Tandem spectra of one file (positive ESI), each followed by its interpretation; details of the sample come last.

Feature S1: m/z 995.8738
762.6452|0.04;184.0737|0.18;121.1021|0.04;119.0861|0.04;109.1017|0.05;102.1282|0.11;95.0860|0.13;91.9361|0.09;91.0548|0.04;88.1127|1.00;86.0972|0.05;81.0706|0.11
Composition C63H115N2O6+; not identified further. Another ion of the same compound would help confirm this. Retention time: 13.4 min.

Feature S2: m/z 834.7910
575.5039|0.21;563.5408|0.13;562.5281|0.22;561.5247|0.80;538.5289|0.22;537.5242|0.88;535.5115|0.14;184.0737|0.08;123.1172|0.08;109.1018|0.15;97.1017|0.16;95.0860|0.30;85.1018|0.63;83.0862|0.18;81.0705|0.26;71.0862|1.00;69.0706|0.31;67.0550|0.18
Fragment formulas: 561.5247 C37H69O3+, 537.5242 C35H69O3+, 95.0860 C7H11+, 85.1018 C6H13+, 71.0862 C5H11+, 69.0706 C5H9+. C53H104NO5+; most likely C53H100O5 as [M+NH4]+. No structure assigned. Retention time: 13.4 min.

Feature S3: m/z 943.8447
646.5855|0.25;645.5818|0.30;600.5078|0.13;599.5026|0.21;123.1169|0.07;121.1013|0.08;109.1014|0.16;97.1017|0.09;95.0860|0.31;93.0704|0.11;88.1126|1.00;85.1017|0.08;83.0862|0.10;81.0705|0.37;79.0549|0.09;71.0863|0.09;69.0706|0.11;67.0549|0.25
Composition C59H111N2O6+; not identified further. Another ion of the same compound would help confirm this. Retention time: 13.4 min.

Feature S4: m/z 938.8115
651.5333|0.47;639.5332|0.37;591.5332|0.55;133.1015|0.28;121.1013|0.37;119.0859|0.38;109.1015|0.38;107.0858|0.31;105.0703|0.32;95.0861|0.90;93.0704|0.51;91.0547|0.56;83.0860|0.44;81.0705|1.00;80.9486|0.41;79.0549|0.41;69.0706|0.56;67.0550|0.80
Main product ions: 95.0861 C7H11+, 81.0705 C6H9+, 67.0550 C5H7+. Composition C60H108NO6+; not identified further. Retention time: 13.0 min.

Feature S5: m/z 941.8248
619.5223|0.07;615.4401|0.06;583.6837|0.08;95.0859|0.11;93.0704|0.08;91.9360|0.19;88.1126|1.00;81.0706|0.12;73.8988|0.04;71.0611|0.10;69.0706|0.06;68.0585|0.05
Composition C59H109N2O6+; not identified further. Another ion of the same compound would help confirm this. Retention time: 13.1 min.

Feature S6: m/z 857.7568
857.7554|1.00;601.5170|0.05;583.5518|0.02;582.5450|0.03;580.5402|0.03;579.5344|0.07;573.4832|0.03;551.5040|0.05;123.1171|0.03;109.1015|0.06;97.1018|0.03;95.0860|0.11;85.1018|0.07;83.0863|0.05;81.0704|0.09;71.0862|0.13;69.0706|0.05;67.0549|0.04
Assigned ions: 95.0860 C7H11+, 81.0704 C6H9+, 71.0862 C5H11+. Tentative composition C53H102NaO6+. Retention time: 13.5 min.

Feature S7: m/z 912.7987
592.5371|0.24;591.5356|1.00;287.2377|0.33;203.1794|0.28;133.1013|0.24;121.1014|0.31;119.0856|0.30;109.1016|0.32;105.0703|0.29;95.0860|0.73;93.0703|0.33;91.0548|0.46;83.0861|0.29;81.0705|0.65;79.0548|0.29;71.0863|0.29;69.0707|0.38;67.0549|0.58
[M+NH4]+ of TG 55:5, C58H102O6 (rule-based lipid annotation). Retention time: 13.1 min.

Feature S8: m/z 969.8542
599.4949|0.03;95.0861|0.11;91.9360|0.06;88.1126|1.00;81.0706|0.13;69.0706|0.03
Composition C61H113N2O6+; not identified further. Another ion of the same compound would help confirm this. Retention time: 13.3 min.

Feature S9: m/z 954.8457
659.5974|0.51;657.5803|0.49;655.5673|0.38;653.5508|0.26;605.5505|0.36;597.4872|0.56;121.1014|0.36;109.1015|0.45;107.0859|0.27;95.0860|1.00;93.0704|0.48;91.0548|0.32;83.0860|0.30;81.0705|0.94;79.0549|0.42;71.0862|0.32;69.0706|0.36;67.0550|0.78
Assigned ions: 95.0860 C7H11+, 81.0705 C6H9+, 67.0550 C5H7+. Lipid: TG 58:5 (C61H108O6, [M+NH4]+). Retention time: 13.4 min.

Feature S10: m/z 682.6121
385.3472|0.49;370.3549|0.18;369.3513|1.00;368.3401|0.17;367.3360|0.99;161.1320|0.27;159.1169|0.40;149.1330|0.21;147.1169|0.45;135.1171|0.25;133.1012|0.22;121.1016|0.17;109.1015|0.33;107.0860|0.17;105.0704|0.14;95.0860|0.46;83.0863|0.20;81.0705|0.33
Fragment formulas: 385.3472 C27H45O+, 369.3513 C27H45+, 367.3360 C27H43+, 159.1169 C12H15+, 147.1169 C11H15+, 95.0860 C7H11+. C45H80NO3+; most likely C45H76O3 as [M+NH4]+. No structure assigned. Class: Steroids and steroid derivatives. Retention time: 13.3 min.

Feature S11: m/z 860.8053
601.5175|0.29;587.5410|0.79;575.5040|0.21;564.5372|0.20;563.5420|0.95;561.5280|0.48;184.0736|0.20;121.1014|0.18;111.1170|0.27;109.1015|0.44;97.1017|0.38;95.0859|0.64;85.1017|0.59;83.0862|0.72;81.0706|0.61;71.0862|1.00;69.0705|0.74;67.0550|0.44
Fragment formulas: 587.5410 C39H71O3+, 563.5420 C37H71O3+, 95.0859 C7H11+, 83.0862 C6H11+, 71.0862 C5H11+, 69.0705 C5H9+. Composition C55H106NO5+; not identified further. Class: Glycerolipids. Retention time: 13.4 min.

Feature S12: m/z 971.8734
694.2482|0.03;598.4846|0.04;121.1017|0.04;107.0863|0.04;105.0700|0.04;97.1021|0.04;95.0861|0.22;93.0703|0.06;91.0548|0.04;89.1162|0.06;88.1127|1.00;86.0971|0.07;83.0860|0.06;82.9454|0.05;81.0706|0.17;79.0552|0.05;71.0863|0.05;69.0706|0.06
Composition C61H115N2O6+; not identified further. Another ion of the same compound would help confirm this. Retention time: 13.5 min.

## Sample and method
Source: Homo sapiens
This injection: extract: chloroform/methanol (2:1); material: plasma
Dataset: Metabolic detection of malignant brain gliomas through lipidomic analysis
